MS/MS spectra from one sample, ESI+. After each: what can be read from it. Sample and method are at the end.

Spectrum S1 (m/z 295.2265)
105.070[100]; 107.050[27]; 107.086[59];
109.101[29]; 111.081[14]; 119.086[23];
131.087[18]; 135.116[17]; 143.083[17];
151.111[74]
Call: Likely formula C18H30O3 ([M+H]+, ion C18H31O3+). Confidence 0.95. Retention 1035 s.
Annotated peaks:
- 105.070: C8H9+
- 107.050: C7H7O+
- 107.086: C8H11+
- 109.101: C8H13+
- 111.081: C7H11O+
- 119.086: C9H11+
- 131.087: C10H11+
- 135.116: C10H15+
- 151.111: C10H15O+

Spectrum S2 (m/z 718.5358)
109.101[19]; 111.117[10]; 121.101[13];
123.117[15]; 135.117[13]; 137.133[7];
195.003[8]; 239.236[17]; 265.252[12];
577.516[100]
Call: phosphatidylethanolamine; PE 34:1; C39H76NO8P; [M+H]+. Sum composition; the individual chains are not resolved. Retention 1047 s.
Annotated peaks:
- 109.101: C8H13+
- 111.117: C8H15+
- 121.101: C9H13+
- 123.117: C9H15+
- 135.117: C10H15+
- 137.133: C10H17+
- 239.236: C16H31O+
- 265.252: C18H33O+
- 577.516: C37H69O4+

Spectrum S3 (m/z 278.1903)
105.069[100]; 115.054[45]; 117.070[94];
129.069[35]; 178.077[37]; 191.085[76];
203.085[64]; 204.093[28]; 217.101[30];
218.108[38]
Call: Composition C20H24N+; not identified further. Likely class: Dibenzocycloheptenes. Confidence 1.00. Retention 678 s.
Annotated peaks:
- 105.069: C8H9+
- 115.054: C9H7+
- 117.070: C9H9+
- 129.069: C10H9+
- 191.085: C15H11+

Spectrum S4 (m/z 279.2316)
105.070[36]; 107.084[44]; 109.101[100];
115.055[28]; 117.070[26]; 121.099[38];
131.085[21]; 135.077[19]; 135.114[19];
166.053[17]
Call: Composition C18H31O2+; not identified further. Confidence 1.00. Retention 1021 s.
Annotated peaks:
- 105.070: C8H9+
- 107.084: C8H11+
- 109.101: C8H13+
- 115.055: C9H7+
- 117.070: C9H9+
- 131.085: C10H11+

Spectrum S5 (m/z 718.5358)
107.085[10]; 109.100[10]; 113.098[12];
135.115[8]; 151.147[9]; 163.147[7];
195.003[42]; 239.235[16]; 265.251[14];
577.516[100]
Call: Lipid: PE 34:1 (C39H76NO8P, [M+H]+). Sum composition; the individual chains are not resolved. Retention 1239 s.
Annotated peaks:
- 107.085: C8H11+
- 109.100: C8H13+
- 135.115: C10H15+
- 151.147: C11H19+
- 163.147: C12H19+
- 195.003: C5H8O6P+
- 239.235: C16H31O+
- 265.251: C18H33O+
- 577.516: C37H69O4+

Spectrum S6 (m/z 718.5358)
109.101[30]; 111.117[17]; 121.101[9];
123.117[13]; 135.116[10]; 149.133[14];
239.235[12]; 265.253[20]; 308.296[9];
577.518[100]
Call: Level 3: PE 34:1 | C39H76NO8P | [M+H]+. Only the total of carbons and double bonds is known. Retention 962 s.
Annotated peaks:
- 109.101: C8H13+
- 111.117: C8H15+
- 121.101: C9H13+
- 123.117: C9H15+
- 135.116: C10H15+
- 149.133: C11H17+
- 239.235: C16H31O+
- 265.253: C18H33O+
- 308.296: C20H38NO+
- 577.518: C37H69O4+

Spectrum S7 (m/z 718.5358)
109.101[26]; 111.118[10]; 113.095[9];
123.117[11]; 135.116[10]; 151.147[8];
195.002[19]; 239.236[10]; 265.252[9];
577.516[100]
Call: Lipid: PE 34:1 (C39H76NO8P, [M+H]+). Retention 1073 s.
Annotated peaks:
- 109.101: C8H13+
- 111.118: C8H15+
- 113.095: C7H13O+
- 123.117: C9H15+
- 135.116: C10H15+
- 151.147: C11H19+
- 239.236: C16H31O+
- 265.252: C18H33O+
- 577.516: C37H69O4+

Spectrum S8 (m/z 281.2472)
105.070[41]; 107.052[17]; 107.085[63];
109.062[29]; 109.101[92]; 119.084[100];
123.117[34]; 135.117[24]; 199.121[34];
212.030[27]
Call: Composition C18H33O2+; not identified further. Likely class: Prenol lipids. Confidence 0.92. Retention 1153 s.
Annotated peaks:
- 105.070: C8H9+
- 107.085: C8H11+
- 109.101: C8H13+
- 119.084: C9H11+
- 123.117: C9H15+
- 135.117: C10H15+

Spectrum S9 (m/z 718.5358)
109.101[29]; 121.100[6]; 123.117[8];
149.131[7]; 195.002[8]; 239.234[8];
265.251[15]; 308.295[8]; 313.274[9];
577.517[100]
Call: PE 34:1, C39H76NO8P, [M+H]+; phosphatidylethanolamine by its class-specific fragments. Sum composition; the individual chains are not resolved. Retention 972 s.
Annotated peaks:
- 109.101: C8H13+
- 121.100: C9H13+
- 123.117: C9H15+
- 149.131: C11H17+
- 239.234: C16H31O+
- 265.251: C18H33O+
- 308.295: C20H38NO+
- 313.274: C19H37O3+
- 577.517: C37H69O4+

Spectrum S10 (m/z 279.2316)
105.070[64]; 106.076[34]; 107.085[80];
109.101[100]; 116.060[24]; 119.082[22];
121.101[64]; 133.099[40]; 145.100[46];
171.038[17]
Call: Composition C18H31O2+; not identified further. Confidence 1.00. Retention 1043 s.
Annotated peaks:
- 105.070: C8H9+
- 107.085: C8H11+
- 109.101: C8H13+
- 121.101: C9H13+
- 133.099: C10H13+
- 145.100: C11H13+

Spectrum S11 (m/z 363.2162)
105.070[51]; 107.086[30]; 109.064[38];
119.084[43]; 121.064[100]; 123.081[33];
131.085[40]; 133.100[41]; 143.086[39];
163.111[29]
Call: Tentative: Hydrocortisone (C21H30O5, [M+H]+), CC12CCC(=O)C=C1CCC1C2C(O)CC2(C)C1CCC2(O)C(=O)CO, or a close isomer. Belongs to Steroids and steroid derivatives. Retention 650 s.
Annotated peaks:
- 105.070: C8H9+
- 107.086: C8H11+
- 109.064: C7H9O+
- 119.084: C9H11+
- 121.064: C8H9O+
- 123.081: C8H11O+
- 131.085: C10H11+
- 133.100: C10H13+
- 143.086: C11H11+
- 163.111: C11H15O+

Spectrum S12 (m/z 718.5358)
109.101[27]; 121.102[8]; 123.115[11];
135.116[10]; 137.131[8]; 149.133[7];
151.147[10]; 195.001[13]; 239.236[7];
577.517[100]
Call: phosphatidylethanolamine; PE 34:1; C39H76NO8P; [M+H]+. Only the total of carbons and double bonds is known. Retention 1044 s.
Annotated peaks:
- 109.101: C8H13+
- 121.102: C9H13+
- 123.115: C9H15+
- 135.116: C10H15+
- 137.131: C10H17+
- 149.133: C11H17+
- 151.147: C11H19+
- 239.236: C16H31O+
- 577.517: C37H69O4+

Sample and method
Source given for the study: Environmental
Instrument: Agilent 6545 LC/Q-TOF
Study design: Ex vivo communities derived from human microbiome samples were incubated with a range of drugs to study microbial drug metabolism. Runs cover drug incubations in several donor communities and in GAM medium with each drug.
Treatment: Hydrocortisone
Medium: GAM medium
Study: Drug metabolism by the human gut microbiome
